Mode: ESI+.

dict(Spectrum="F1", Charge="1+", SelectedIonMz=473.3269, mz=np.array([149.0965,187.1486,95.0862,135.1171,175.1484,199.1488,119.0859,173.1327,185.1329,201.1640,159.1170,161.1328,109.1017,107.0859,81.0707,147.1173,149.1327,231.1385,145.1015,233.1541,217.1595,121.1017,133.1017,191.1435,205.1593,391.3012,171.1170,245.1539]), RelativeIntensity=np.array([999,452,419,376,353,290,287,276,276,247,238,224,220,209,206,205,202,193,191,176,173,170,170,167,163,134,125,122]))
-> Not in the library, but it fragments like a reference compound (C=C(C)C1CCC2(C(=O)O)CCC3(C)C(CCC4C5(C)CCC(=O)C(C)(C)C5C(O)CC43C)C12) offset by +1.9793 = +O -CH2. That gives C29H44O5 ([M+H]+). The link is tentative. It comes off at 876 s.
Peak formulas, by exact mass: m/z 81.0707 C6H9+; m/z 95.0862 C7H11+; m/z 107.0859 C8H11+; m/z 109.1017 C8H13+; m/z 119.0859 C9H11+; m/z 121.1017 C9H13+; m/z 133.1017 C10H13+; m/z 135.1171 C10H15+; m/z 145.1015 C11H13+; m/z 147.1173 C11H15+; m/z 149.0965 C10H13O+; m/z 149.1327 C11H17+; m/z 159.1170 C12H15+; m/z 161.1328 C12H17+; m/z 171.1170 C13H15+; m/z 173.1327 C13H17+; m/z 175.1484 C13H19+; m/z 185.1329 C14H17+; m/z 187.1486 C14H19+; m/z 191.1435 C13H19O+; m/z 199.1488 C15H19+; m/z 201.1640 C15H21+; m/z 205.1593 C14H21O+; m/z 217.1595 C15H21O+; m/z 233.1541 C15H21O2+; m/z 391.3012 C28H39O+

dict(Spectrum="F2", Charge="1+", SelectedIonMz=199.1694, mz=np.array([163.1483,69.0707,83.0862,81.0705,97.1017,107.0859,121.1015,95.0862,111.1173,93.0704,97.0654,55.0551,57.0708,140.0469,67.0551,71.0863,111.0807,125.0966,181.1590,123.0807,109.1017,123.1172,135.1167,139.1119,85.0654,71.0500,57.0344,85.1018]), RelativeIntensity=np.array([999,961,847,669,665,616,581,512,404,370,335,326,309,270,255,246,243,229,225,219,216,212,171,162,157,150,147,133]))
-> C12H23O2+; most likely C12H22O2 as [M+H]+. No structure assigned. It comes off at 876 s.
Peak formulas, by exact mass: m/z 55.0551 C4H7+; m/z 57.0344 C3H5O+; m/z 57.0708 C4H9+; m/z 67.0551 C5H7+; m/z 69.0707 C5H9+; m/z 71.0500 C4H7O+; m/z 71.0863 C5H11+; m/z 81.0705 C6H9+; m/z 83.0862 C6H11+; m/z 85.0654 C5H9O+; m/z 85.1018 C6H13+; m/z 93.0704 C7H9+; m/z 95.0862 C7H11+; m/z 97.0654 C6H9O+; m/z 97.1017 C7H13+; m/z 107.0859 C8H11+; m/z 109.1017 C8H13+; m/z 111.0807 C7H11O+; m/z 111.1173 C8H15+; m/z 121.1015 C9H13+; m/z 123.1172 C9H15+; m/z 125.0966 C8H13O+; m/z 135.1167 C10H15+; m/z 139.1119 C9H15O+; m/z 163.1483 C12H19+; m/z 181.1590 C12H21O+

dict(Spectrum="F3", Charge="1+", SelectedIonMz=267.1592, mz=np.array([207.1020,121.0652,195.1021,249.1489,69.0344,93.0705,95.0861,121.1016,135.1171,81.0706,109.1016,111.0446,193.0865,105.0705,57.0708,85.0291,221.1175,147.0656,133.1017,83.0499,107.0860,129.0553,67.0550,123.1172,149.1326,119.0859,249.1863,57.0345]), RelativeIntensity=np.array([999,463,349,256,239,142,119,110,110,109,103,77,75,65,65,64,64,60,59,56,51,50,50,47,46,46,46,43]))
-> Composition C15H23O4+; not identified further. It comes off at 876 s.
Peak formulas, by exact mass: m/z 57.0345 C3H5O+; m/z 57.0708 C4H9+; m/z 67.0550 C5H7+; m/z 69.0344 C4H5O+; m/z 81.0706 C6H9+; m/z 83.0499 C5H7O+; m/z 85.0291 C4H5O2+; m/z 93.0705 C7H9+; m/z 95.0861 C7H11+; m/z 105.0705 C8H9+; m/z 107.0860 C8H11+; m/z 109.1016 C8H13+; m/z 111.0446 C6H7O2+; m/z 119.0859 C9H11+; m/z 121.0652 C8H9O+; m/z 121.1016 C9H13+; m/z 123.1172 C9H15+; m/z 129.0553 C6H9O3+; m/z 133.1017 C10H13+; m/z 135.1171 C10H15+; m/z 147.0656 C6H11O4+; m/z 149.1326 C11H17+; m/z 193.0865 C11H13O3+; m/z 195.1021 C11H15O3+; m/z 207.1020 C12H15O3+; m/z 221.1175 C13H17O3+; m/z 249.1489 C15H21O3+

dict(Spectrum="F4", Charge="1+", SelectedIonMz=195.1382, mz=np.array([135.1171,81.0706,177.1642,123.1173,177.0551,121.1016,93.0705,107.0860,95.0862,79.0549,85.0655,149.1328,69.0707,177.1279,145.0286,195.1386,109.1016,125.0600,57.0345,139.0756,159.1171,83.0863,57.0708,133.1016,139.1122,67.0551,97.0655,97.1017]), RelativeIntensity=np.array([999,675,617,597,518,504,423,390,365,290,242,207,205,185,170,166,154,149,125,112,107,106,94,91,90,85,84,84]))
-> Composition C12H19O2+; not identified further. It comes off at 876 s.
Peak formulas, by exact mass: m/z 57.0345 C3H5O+; m/z 57.0708 C4H9+; m/z 67.0551 C5H7+; m/z 69.0707 C5H9+; m/z 79.0549 C6H7+; m/z 81.0706 C6H9+; m/z 83.0863 C6H11+; m/z 85.0655 C5H9O+; m/z 93.0705 C7H9+; m/z 95.0862 C7H11+; m/z 97.0655 C6H9O+; m/z 97.1017 C7H13+; m/z 107.0860 C8H11+; m/z 109.1016 C8H13+; m/z 121.1016 C9H13+; m/z 123.1173 C9H15+; m/z 125.0600 C7H9O2+; m/z 133.1016 C10H13+; m/z 135.1171 C10H15+; m/z 139.0756 C8H11O2+; m/z 139.1122 C9H15O+; m/z 149.1328 C11H17+; m/z 159.1171 C12H15+; m/z 177.1279 C12H17O+; m/z 195.1386 C12H19O2+ precursor

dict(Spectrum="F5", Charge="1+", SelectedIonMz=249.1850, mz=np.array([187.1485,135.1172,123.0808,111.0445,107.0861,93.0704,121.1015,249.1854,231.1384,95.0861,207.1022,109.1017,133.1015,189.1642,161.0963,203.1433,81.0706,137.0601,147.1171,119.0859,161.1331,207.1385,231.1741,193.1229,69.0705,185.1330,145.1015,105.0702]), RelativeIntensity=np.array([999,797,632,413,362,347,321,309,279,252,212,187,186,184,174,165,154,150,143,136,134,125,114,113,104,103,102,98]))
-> Composition C16H25O2+; not identified further. It comes off at 875 s.
Peak formulas, by exact mass: m/z 69.0705 C5H9+; m/z 81.0706 C6H9+; m/z 93.0704 C7H9+; m/z 95.0861 C7H11+; m/z 105.0702 C8H9+; m/z 107.0861 C8H11+; m/z 109.1017 C8H13+; m/z 111.0445 C6H7O2+; m/z 119.0859 C9H11+; m/z 121.1015 C9H13+; m/z 123.0808 C8H11O+; m/z 133.1015 C10H13+; m/z 135.1172 C10H15+; m/z 137.0601 C8H9O2+; m/z 145.1015 C11H13+; m/z 147.1171 C11H15+; m/z 161.0963 C11H13O+; m/z 161.1331 C12H17+; m/z 185.1330 C14H17+; m/z 187.1485 C14H19+; m/z 189.1642 C14H21+; m/z 193.1229 C12H17O2+; m/z 203.1433 C14H19O+; m/z 207.1385 C13H19O2+; m/z 231.1741 C16H23O+; m/z 249.1854 C16H25O2+ precursor

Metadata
Species: Mus musculus
Mass spectrometer: Q-Exactive
Study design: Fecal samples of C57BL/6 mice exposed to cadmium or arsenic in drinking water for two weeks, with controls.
This injection: time: 2 weeks exposure; medium: drinking water; strain: C57BL/6; method: nanoLC Q-Exactive positive DDA; material: feces
Project: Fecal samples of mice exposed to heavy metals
